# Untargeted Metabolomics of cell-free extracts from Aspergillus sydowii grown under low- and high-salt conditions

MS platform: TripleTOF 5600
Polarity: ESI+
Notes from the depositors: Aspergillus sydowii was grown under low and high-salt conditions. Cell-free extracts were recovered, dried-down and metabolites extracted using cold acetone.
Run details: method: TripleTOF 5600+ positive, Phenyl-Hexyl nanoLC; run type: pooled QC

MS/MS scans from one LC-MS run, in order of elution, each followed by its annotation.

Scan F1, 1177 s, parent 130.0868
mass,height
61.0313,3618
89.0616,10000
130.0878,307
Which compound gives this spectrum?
The ion is C6H12NO2+.

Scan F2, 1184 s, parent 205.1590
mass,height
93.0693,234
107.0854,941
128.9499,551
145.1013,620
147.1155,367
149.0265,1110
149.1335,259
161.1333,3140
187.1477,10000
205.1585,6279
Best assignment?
Assigned ions: 187.1477 C14H19+, 161.1333 C12H17+. The ion is C14H21O+.

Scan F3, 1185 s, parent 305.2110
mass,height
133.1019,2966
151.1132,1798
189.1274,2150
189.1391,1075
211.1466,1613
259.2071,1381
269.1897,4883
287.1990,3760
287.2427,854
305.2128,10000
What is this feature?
The ion is C19H29O3+.

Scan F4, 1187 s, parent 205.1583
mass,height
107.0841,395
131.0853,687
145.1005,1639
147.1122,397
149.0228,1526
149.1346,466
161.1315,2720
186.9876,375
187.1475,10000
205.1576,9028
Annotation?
Assigned ions: 187.1475 C14H19+, 161.1315 C12H17+, 145.1005 C11H13+. The ion is C14H21O+.
Candidates for C14H20O [M+H]+, with the chance of each: 4-(8-tricyclo[5.2.1.02,6]decanylidene)butanal, O=CCCC=C1CC2CC1C1CCCC21 (10%) | not listed (90%)

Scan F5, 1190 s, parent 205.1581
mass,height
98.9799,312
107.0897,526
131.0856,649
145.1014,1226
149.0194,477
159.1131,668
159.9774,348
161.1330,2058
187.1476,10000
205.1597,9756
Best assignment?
The ion is C14H21O+.
Candidates for C14H20O [M+H]+, with the chance of each: 4-(8-tricyclo[5.2.1.02,6]decanylidene)butanal, O=CCCC=C1CC2CC1C1CCCC21 (10%) | not listed (90%)

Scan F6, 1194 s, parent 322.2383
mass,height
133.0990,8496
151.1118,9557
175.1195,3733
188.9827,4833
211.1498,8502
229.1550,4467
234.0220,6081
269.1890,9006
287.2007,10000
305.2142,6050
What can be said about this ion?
The ion is C19H32NO3+.

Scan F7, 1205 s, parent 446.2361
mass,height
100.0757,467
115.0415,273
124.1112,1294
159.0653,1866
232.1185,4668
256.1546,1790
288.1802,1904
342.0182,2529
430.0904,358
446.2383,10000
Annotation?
No annotation.

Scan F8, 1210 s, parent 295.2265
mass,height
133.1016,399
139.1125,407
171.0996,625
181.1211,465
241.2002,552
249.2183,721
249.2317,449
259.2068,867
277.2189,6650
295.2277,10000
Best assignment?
Ion C18H31O3+, likely [M+H]+ of C18H30O3; structure open. Likely class: Fatty Acyls.

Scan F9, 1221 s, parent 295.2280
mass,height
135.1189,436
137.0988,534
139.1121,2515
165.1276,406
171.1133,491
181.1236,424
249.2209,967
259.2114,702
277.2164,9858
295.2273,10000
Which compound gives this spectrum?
The ion is C18H31O3+.

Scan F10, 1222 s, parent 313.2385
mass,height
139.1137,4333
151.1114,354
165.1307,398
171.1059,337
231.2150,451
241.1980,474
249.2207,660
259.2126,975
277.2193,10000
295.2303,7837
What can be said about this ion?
The ion is C18H33O4+. Another ion of the same compound would help confirm this.

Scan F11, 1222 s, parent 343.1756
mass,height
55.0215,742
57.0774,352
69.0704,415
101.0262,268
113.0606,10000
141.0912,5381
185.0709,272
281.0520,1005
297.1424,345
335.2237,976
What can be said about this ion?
The ion is C17H27O7+. Another ion of the same compound would help confirm this.

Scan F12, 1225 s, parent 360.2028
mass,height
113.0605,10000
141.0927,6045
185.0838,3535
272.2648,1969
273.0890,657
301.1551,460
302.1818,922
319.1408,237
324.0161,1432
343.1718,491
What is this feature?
Fragments: 141.0927 C8H13O2+, 113.0605 C6H9O2+. The ion is C17H30NO7+.
